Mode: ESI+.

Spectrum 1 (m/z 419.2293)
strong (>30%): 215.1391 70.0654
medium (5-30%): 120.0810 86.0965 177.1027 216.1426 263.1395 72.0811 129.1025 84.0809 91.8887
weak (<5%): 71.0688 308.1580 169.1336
Likely formula C21H30N4O5 ([M+H]+, ion C21H31N4O5+). Class: Polypeptides. RT = 2.7 min.
Chance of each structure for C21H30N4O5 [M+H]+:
  CC(C)C(NC(=O)C1CCCN1C(=O)C(Cc1ccccc1)NC(=O)CN)C(=O)O (in silico): 22%
  something else: 78%
Assigned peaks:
  70.0654 = C4H8N+
  72.0811 = C4H10N+
  84.0809 = C5H10N+
  86.0965 = C5H12N+
  120.0810 = C8H10N+
  129.1025 = C6H13N2O+
  169.1336 = C9H17N2O+
  177.1027 = C10H13N2O+
  215.1391 = C10H19N2O3+
  263.1395 = C14H19N2O3+

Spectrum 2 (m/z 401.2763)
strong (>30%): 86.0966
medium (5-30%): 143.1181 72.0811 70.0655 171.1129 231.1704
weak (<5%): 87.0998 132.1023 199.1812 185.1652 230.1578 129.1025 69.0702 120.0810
Likely formula C19H36N4O5 ([M+H]+, ion C19H37N4O5+). Class: Polypeptides. RT = 2.7 min.
Assigned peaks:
  70.0655 = C4H8N+
  72.0811 = C4H10N+
  86.0966 = C5H12N+
  132.1023 = C6H14NO2+
  143.1181 = C7H15N2O+
  171.1129 = C8H15N2O2+
  231.1704 = C11H23N2O3+

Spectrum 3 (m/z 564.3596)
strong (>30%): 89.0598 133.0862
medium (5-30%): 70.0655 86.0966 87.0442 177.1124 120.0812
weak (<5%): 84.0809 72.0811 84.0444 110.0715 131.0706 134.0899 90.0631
Composition C24H54NO13+; not identified further. Class: Organooxygen compounds. RT = 2.7 min.
Assigned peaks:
  87.0442 = C4H7O2+
  89.0598 = C4H9O2+
  133.0862 = C6H13O3+
  177.1124 = C8H17O4+

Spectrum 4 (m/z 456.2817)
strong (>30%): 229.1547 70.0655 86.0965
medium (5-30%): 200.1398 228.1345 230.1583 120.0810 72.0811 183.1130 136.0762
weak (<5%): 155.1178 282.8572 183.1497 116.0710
Composition C21H38N5O6+; not identified further. Class: Polypeptides. RT = 2.7 min.
Assigned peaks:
  70.0655 = C4H8N+
  72.0811 = C4H10N+
  86.0965 = C5H12N+
  120.0810 = C8H10N+
  136.0762 = C8H10NO+
  183.1130 = C9H15N2O2+
  200.1398 = C9H18N3O2+
  228.1345 = C10H18N3O3+
  229.1547 = C11H21N2O3+

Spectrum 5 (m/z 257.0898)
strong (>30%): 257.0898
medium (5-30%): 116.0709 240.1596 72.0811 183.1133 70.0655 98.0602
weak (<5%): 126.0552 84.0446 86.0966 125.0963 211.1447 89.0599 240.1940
Composition C12H14N2NaO3+; not identified further. This ion alone may not settle the call. RT = 2.8 min.
Assigned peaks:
  70.0655 = C4H8N+
  72.0811 = C4H10N+
  84.0446 = C4H6NO+
  98.0602 = C5H8NO+
  116.0709 = C5H10NO2+
  125.0963 = C8H13O+
  126.0552 = C6H8NO2+
  257.0898 = precursor

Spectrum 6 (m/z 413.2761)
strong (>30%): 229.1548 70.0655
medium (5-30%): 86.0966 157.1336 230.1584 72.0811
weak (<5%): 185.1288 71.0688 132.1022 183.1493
Likely formula C20H36N4O5 ([M+H]+, ion C20H37N4O5+). Class: Polypeptides. RT = 2.8 min.
Assigned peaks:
  70.0655 = C4H8N+
  72.0811 = C4H10N+
  86.0966 = C5H12N+
  157.1336 = C8H17N2O+
  185.1288 = C9H17N2O2+
  229.1548 = C11H21N2O3+

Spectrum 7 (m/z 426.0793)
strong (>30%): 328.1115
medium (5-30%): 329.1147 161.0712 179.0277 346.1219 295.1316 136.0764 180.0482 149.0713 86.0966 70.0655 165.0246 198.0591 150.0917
Likely formula C17H19N3O6S2 ([M+H]+, ion C17H20N3O6S2+). Class: Benzimidazoles. RT = 2.8 min.
Assigned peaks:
  70.0655 = C4H8N+
  86.0966 = C5H12N+
  136.0764 = C8H10NO+
  149.0713 = C8H9N2O+
  150.0917 = C9H12NO+
  161.0712 = C9H9N2O+
  179.0277 = C8H7N2OS+
  180.0482 = C9H10NOS+
  198.0591 = C9H12NO2S+
  328.1115 = C17H18N3O2S+
  346.1219 = C17H20N3O3S+

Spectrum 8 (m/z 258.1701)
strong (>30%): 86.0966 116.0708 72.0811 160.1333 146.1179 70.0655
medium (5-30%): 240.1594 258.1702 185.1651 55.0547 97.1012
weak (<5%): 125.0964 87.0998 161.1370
Composition C13H24NO4+; not identified further. Class: Carboxylic acids and derivatives. RT = 2.9 min.
Assigned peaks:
  55.0547 = C4H7+
  70.0655 = C4H8N+
  72.0811 = C4H10N+
  86.0966 = C5H12N+
  97.1012 = C7H13+
  116.0708 = C5H10NO2+
  125.0964 = C8H13O+
  146.1179 = C7H16NO2+
  160.1333 = C8H18NO2+
  240.1594 = C13H22NO3+
  258.1702 = precursor

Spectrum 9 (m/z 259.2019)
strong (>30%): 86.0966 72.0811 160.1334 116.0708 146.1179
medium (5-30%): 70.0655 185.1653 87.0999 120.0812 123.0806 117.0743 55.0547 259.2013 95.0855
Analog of H-Leu-Ile-OH (CCC(C)C(NC(=O)C(N)CC(C)C)C(=O)O); mass difference +14.0157, +CH2. So [M+H]+ of C13H26N2O3. The formula is firmer than the structure. RT = 2.9 min.
Assigned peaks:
  55.0547 = C4H7+
  70.0655 = C4H8N+
  72.0811 = C4H10N+
  86.0966 = C5H12N+
  116.0708 = C5H10NO2+
  120.0812 = C8H10N+
  146.1179 = C7H16NO2+
  160.1334 = C8H18NO2+
  185.1653 = C10H21N2O+
  259.2013 = precursor

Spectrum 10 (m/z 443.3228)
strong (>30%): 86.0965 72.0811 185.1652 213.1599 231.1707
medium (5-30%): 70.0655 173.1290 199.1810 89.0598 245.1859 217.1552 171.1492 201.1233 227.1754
Likely formula C22H42N4O5 ([M+H]+, ion C22H43N4O5+). Class: Polypeptides. RT = 2.9 min.
Assigned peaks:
  70.0655 = C4H8N+
  72.0811 = C4H10N+
  86.0965 = C5H12N+
  171.1492 = C9H19N2O+
  173.1290 = C8H17N2O2+
  185.1652 = C10H21N2O+
  199.1810 = C11H23N2O+
  201.1233 = C9H17N2O3+
  213.1599 = C11H21N2O2+
  217.1552 = C10H21N2O3+
  227.1754 = C12H23N2O2+
  231.1707 = C11H23N2O3+
  245.1859 = C12H25N2O3+

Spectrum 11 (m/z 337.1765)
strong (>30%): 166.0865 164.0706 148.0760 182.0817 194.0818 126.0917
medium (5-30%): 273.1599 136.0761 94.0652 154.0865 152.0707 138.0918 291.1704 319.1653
Likely formula C17H24N2O5 ([M+H]+, ion C17H25N2O5+). RT = 3.0 min.
Assigned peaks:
  94.0652 = C6H8N+
  126.0917 = C7H12NO+
  136.0761 = C8H10NO+
  138.0918 = C8H12NO+
  148.0760 = C9H10NO+
  152.0707 = C8H10NO2+
  154.0865 = C8H12NO2+
  164.0706 = C9H10NO2+
  166.0865 = C9H12NO2+
  182.0817 = C9H12NO3+
  194.0818 = C10H12NO3+
  273.1599 = C16H21N2O2+
  291.1704 = C16H23N2O3+
  319.1653 = C17H23N2O4+

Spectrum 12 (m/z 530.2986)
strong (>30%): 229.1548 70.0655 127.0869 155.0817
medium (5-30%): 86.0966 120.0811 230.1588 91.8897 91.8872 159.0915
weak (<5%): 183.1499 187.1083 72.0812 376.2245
Likely formula C27H39N5O6 ([M+H]+, ion C27H40N5O6+). Class: Polypeptides. RT = 3.0 min.
Chance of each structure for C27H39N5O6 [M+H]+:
  CCC(C)C(NC(=O)C1CCCN1C(=O)C(Cc1ccccc1)NC(=O)C1CCCN1C(=O)CN)C(=O)O: 49%
  CC(C)CC(NC(=O)C1CCCN1C(=O)C(Cc1ccccc1)NC(=O)C1CCCN1C(=O)CN)C(=O)O: 21%
  something else: 30%
Assigned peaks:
  70.0655 = C4H8N+
  86.0966 = C5H12N+
  120.0811 = C8H10N+
  127.0869 = C6H11N2O+
  155.0817 = C7H11N2O2+
  159.0915 = C10H11N2+
  183.1499 = C10H19N2O+
  187.1083 = C8H15N2O3+
  229.1548 = C11H21N2O3+

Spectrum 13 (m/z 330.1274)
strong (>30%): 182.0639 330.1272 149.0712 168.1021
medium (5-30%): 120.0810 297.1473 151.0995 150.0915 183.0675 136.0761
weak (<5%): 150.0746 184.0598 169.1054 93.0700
Neutral formula C17H19N3O2S ([M+H]+); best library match Ufiprazole, SMILES COc1ccc2nc(SCc3ncc(C)c(OC)c3C)[nH]c2c1. Belongs to Organoheterocyclic compounds > Benzimidazoles. RT = 3.1 min.
Assigned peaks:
  120.0810 = C8H10N+
  136.0761 = C8H10NO+ (*c1ncc(C)c(OC)c1C)
  149.0712 = C8H9N2O+ (*c1nc2ccc(OC)cc2[nH]1)
  150.0915 = C9H12NO+ (*Cc1ncc(C)c(OC)c1C)
  151.0995 = C9H13NO+•
  168.1021 = C9H14NO2+
  182.0639 = C9H12NOS+ (*SCc1ncc(C)c(OC)c1C)
  297.1473 = C17H19N3O2+•
  330.1272 = precursor

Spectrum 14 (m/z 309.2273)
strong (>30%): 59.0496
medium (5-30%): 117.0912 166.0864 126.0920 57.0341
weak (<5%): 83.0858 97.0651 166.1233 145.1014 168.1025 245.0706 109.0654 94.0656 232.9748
Likely formula C15H32O6 ([M+H]+, ion C15H33O6+). Class: Organooxygen compounds. RT = 3.1 min.
Chance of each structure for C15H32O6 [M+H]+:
  PPG (5), CC(O)COC(C)COC(C)COC(C)COC(C)CO: 30%
  CC(O)COCC(C)OC(C)COCC(C)OC(C)CO: 5%
  2-[2,3-bis(1-hydroxypropan-2-yloxy)hexoxy]propan-1-ol, CCCC(OC(C)CO)C(COC(C)CO)OC(C)CO: 5%
  CC(O)COC(C)COCC(C)OCC(C)OCC(C)O: 3%
  something else: 57%
Assigned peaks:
  57.0341 = C3H5O+
  59.0496 = C3H7O+
  83.0858 = C6H11+
  97.0651 = C6H9O+
  117.0912 = C6H13O2+

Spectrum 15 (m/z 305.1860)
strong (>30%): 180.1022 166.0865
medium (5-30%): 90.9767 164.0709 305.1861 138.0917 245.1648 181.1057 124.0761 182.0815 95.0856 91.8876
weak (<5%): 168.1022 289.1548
Composition C17H25N2O3+; not identified further. RT = 3.1 min.
Assigned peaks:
  95.0856 = C7H11+
  124.0761 = C7H10NO+
  138.0917 = C8H12NO+
  164.0709 = C9H10NO2+
  166.0865 = C9H12NO2+
  168.1022 = C9H14NO2+
  180.1022 = C10H14NO2+
  182.0815 = C9H12NO3+
  245.1648 = C15H21N2O+
  289.1548 = C16H21N2O3+
  305.1861 = precursor

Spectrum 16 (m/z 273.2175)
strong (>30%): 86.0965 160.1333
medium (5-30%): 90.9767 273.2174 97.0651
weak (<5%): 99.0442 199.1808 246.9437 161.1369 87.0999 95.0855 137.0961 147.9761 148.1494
Likely formula C14H28N2O3 ([M+H]+, ion C14H29N2O3+). Class: Carboxylic acids and derivatives. RT = 3.1 min.
Assigned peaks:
  86.0965 = C5H12N+
  97.0651 = C6H9O+
  99.0442 = C5H7O2+
  160.1333 = C8H18NO2+
  199.1808 = C11H23N2O+
  273.2174 = precursor

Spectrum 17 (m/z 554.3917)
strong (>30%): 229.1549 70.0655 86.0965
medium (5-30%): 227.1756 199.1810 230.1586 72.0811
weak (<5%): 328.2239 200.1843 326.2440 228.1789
Likely formula C28H51N5O6 ([M+H]+, ion C28H52N5O6+). Class: Polypeptides. RT = 3.1 min.
Assigned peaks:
  70.0655 = C4H8N+
  72.0811 = C4H10N+
  86.0965 = C5H12N+
  199.1810 = C11H23N2O+
  227.1756 = C12H23N2O2+
  229.1549 = C11H21N2O3+

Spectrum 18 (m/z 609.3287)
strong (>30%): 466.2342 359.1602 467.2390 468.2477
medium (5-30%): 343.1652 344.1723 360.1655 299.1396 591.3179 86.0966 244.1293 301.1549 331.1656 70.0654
Likely formula C33H44N4O7 ([M+H]+, ion C33H45N4O7+). Class: Tetrapyrroles and derivatives. RT = 3.2 min.
Assigned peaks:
  70.0654 = C4H8N+
  86.0966 = C5H12N+
  244.1293 = C10H18N3O4+
  299.1396 = C17H19N2O3+
  301.1549 = C17H21N2O3+
  331.1656 = C18H23N2O4+
  343.1652 = C19H23N2O4+
  359.1602 = C19H23N2O5+
  466.2342 = C26H32N3O5+
  591.3179 = C33H43N4O6+

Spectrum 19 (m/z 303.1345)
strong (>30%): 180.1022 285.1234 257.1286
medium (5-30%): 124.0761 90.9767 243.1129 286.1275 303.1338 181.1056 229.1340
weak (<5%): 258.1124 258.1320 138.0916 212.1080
Composition C16H19N2O4+; not identified further. RT = 3.3 min.
Assigned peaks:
  124.0761 = C7H10NO+
  180.1022 = C10H14NO2+
  229.1340 = C14H17N2O+
  243.1129 = C14H15N2O2+
  257.1286 = C15H17N2O2+
  258.1124 = C15H16NO3+
  285.1234 = C16H17N2O3+
  303.1338 = precursor

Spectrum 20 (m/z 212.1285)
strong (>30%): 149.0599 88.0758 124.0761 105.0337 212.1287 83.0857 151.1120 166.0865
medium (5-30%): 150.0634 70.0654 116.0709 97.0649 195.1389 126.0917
Composition C11H18NO3+; not identified further. RT = 3.3 min.
Assigned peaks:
  70.0654 = C4H8N+
  83.0857 = C6H11+
  88.0758 = C4H10NO+
  97.0649 = C6H9O+
  105.0337 = C7H5O+
  116.0709 = C5H10NO2+
  124.0761 = C7H10NO+
  126.0917 = C7H12NO+
  149.0599 = C9H9O2+
  151.1120 = C10H15O+
  166.0865 = C9H12NO2+
  212.1287 = precursor

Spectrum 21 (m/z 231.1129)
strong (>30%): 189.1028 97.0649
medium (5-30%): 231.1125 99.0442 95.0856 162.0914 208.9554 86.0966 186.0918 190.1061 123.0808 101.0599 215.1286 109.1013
Composition C13H15N2O2+; not identified further. RT = 3.3 min.
Assigned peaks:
  95.0856 = C7H11+
  97.0649 = C6H9O+
  99.0442 = C5H7O2+
  101.0599 = C5H9O2+
  123.0808 = C8H11O+
  162.0914 = C10H12NO+
  186.0918 = C12H12NO+
  189.1028 = C11H13N2O+
  231.1125 = precursor

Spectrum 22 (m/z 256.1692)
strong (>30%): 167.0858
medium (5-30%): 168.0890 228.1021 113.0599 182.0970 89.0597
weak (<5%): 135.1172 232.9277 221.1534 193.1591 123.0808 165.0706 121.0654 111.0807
Composition C17H22NO+; not identified further. Class: Benzene and substituted derivatives. RT = 3.4 min.
Assigned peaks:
  135.1172 = C10H15+
  167.0858 = C13H11+
  182.0970 = C13H12N+

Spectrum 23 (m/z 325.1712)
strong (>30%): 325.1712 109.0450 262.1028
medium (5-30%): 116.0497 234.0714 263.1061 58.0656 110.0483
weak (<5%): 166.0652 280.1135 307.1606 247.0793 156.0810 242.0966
C20H21FN2O, seen as [M+H]+. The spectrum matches Citalopram, CN(C)CCCC1(c2ccc(F)cc2)OCc2cc(C#N)ccc21 (MSI level 2). Compound class: Benzene and substituted derivatives. RT = 3.5 min.
Assigned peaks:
  58.0656 = C3H8N+ dimethyliminium
  109.0450 = C7H6F+ fluorobenzyl
  116.0497 = C8H6N+
  156.0810 = C11H10N+
  166.0652 = C12H8N+
  262.1028 = C18H13FN+
  280.1135 = C18H15FNO+
  307.1606 = C20H20FN2+
  325.1712 = precursor

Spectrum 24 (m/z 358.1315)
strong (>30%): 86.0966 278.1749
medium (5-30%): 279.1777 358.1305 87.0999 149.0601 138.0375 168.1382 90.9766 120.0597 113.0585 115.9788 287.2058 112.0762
Likely formula C16H23NO6S ([M+H]+, ion C16H24NO6S+). RT = 3.5 min.
Chance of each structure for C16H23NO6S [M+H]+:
  Desmethyltetrahydropiperine sulfate, O=C(CCCCc1ccc(O)c(OS(=O)(=O)O)c1)N1CCCCC1: 50%
  O=C(CCCCc1ccc(OS(=O)(=O)O)c(O)c1)N1CCCCC1 (in silico): 3%
  something else: 47%
Assigned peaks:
  86.0966 = C5H12N+
  112.0762 = C6H10NO+
  138.0375 = C7H8NS+
  149.0601 = C9H9O2+
  168.1382 = C10H18NO+
  278.1749 = C16H24NO3+
  358.1305 = precursor

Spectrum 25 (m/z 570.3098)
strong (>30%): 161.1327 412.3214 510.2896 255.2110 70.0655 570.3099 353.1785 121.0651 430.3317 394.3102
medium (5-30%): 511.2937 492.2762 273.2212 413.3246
Likely formula C29H47NO8S ([M+H]+, ion C29H48NO8S+). Class: Steroids and steroid derivatives. RT = 3.5 min.
Assigned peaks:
  70.0655 = C4H8N+
  121.0651 = C8H9O+
  161.1327 = C12H17+
  255.2110 = C19H27+
  273.2212 = C19H29O+
  353.1785 = C19H29O4S+
  394.3102 = C27H40NO+
  412.3214 = C27H42NO2+
  430.3317 = C27H44NO3+
  510.2896 = C27H44NO6S+
  570.3099 = precursor

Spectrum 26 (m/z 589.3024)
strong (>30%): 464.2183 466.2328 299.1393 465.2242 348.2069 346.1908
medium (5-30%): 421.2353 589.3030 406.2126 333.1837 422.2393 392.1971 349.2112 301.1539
Likely formula C33H40N4O6 ([M+H]+, ion C33H41N4O6+). Class: Tetrapyrroles and derivatives. RT = 3.7 min.
Assigned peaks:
  299.1393 = C17H19N2O3+
  333.1837 = C21H23N3O+•
  346.1908 = C22H24N3O+
  348.2069 = C22H26N3O+
  392.1971 = C23H26N3O3+
  406.2126 = C24H28N3O3+
  421.2353 = C22H33N2O6+
  464.2183 = C26H30N3O5+
  589.3030 = precursor

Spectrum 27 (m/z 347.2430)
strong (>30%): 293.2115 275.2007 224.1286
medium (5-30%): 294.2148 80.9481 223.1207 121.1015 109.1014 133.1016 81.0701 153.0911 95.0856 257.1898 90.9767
Likely formula C18H34O6 ([M+H]+, ion C18H35O6+). RT = 3.8 min.
Assigned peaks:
  81.0701 = C6H9+
  95.0856 = C7H11+
  109.1014 = C8H13+
  121.1015 = C9H13+
  133.1016 = C10H13+
  153.0911 = C9H13O2+
  257.1898 = C18H25O+
  275.2007 = C18H27O2+
  293.2115 = C18H29O3+

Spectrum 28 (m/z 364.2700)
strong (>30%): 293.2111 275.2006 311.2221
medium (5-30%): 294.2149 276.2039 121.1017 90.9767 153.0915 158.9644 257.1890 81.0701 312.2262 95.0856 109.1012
Likely formula C18H34O6 ([M+NH4]+, ion C18H38NO6+). Class: Fatty Acyls. RT = 3.8 min.
Chance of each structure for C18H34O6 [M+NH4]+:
  Phloionic acid, O=C(O)CCCCCCCC(O)C(O)CCCCCCCC(=O)O: 24%
  CCCCCC(O)C(O)C1OC1C(O)CCCCCCCC(=O)O: 5%
  something else: 71%
Assigned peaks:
  81.0701 = C6H9+
  95.0856 = C7H11+
  109.1012 = C8H13+
  121.1017 = C9H13+
  153.0915 = C9H13O2+
  275.2006 = C18H27O2+
  293.2111 = C18H29O3+
  311.2221 = C18H31O4+

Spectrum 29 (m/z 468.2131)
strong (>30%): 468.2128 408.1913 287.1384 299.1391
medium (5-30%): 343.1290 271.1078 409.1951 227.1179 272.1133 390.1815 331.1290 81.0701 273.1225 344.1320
Likely formula C25H29N3O6 ([M+H]+, ion C25H30N3O6+). Class: Tetrapyrroles and derivatives. RT = 3.9 min.
Chance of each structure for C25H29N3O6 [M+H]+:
  CCC1=C(C)C(=Cc2[nH]c(C=C3NC(=O)C(C)=C3CCC(=O)O)c(CCC(=O)O)c2C)NC1=O (in silico): 10%
  CCC1=C(C)C(=O)NC1=Cc1[nH]c(C=C2NC(=O)C(C)=C2CCC(=O)O)c(CCC(=O)O)c1C (in silico): 3%
  something else: 87%
Assigned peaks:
  81.0701 = C6H9+
  227.1179 = C14H15N2O+
  271.1078 = C15H15N2O3+
  272.1133 = C12H18NO6+
  299.1391 = C17H19N2O3+
  331.1290 = C17H19N2O5+
  343.1290 = C18H19N2O5+
  390.1815 = C23H24N3O3+
  408.1913 = C23H26N3O4+
  468.2128 = precursor

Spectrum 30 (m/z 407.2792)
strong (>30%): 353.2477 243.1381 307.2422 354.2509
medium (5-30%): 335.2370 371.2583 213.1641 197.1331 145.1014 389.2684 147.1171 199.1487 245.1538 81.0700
Neutral formula C24H38O5 ([M+H]+); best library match 3-alpha-7-beta-12-keto, SMILES CC(CCC(=O)O)C1CCC2C3C(O)CC4CC(O)CCC4(C)C3CC(=O)C12C. (Lipids and lipid-like molecules > Steroids and steroid derivatives). RT = 4.0 min.
Assigned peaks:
  81.0700 = C6H9+
  145.1014 = C11H13+
  147.1171 = C11H15+
  197.1331 = C15H17+
  199.1487 = C15H19+
  213.1641 = C16H21+
  245.1538 = C16H21O2+
  307.2422 = C23H31+
  335.2370 = C24H31O+
  353.2477 = C24H33O2+
  371.2583 = C24H35O3+
  389.2684 = C24H37O4+

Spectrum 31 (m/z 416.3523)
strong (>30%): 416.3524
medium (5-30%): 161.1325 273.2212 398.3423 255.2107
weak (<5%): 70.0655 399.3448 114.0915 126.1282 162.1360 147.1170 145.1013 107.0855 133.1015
Level 3: C27H45NO2 | [M+H]+ | Tomatidine or isomer | CC1CCC2(NC1)OC1CC3C4CCC5CC(O)CCC5(C)C4CCC3(C)C1C2C. (Lipids and lipid-like molecules > Steroids and steroid derivatives). RT = 4.0 min.
Assigned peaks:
  70.0655 = C4H8N+
  107.0855 = C8H11+
  114.0915 = C6H12NO+
  126.1282 = C8H16N+
  145.1013 = C11H13+
  147.1170 = C11H15+
  161.1325 = C12H17+
  255.2107 = C19H27+
  273.2212 = C19H29O+
  398.3423 = C27H44NO+
  416.3524 = precursor

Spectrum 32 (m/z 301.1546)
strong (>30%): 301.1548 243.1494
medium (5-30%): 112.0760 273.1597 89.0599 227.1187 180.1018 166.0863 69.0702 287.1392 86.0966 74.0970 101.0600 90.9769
Best ion formula, uncertain: C17H21N2O3+. RT = 4.1 min.
Assigned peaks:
  69.0702 = C5H9+
  74.0970 = C4H12N+
  86.0966 = C5H12N+
  101.0600 = C5H9O2+
  112.0760 = C6H10NO+
  166.0863 = C9H12NO2+
  180.1018 = C10H14NO2+
  227.1187 = C14H15N2O+
  243.1494 = C15H19N2O+
  273.1597 = C16H21N2O2+
  287.1392 = C16H19N2O3+
  301.1548 = precursor

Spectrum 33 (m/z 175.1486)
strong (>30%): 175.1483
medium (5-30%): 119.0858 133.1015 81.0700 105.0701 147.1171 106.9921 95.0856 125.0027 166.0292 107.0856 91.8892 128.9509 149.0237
Composition C13H19+; not identified further. RT = 4.1 min.
Chance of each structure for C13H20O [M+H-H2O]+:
  2,5,5-trimethyl-1,3,6,7-tetrahydronaphthalen-2-ol, CC1(O)CC=C2C(=CCCC2(C)C)C1: 7%
  1,4,4,7a-tetramethyl-2,4,5,7a-tetrahydro-1H-inden-2-ol, CC1C(O)C=C2C(C)(C)CC=CC21C: 4%
  something else: 89%
Assigned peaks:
  81.0700 = C6H9+
  95.0856 = C7H11+
  105.0701 = C8H9+
  107.0856 = C8H11+
  119.0858 = C9H11+
  133.1015 = C10H13+
  147.1171 = C11H15+
  175.1483 = precursor
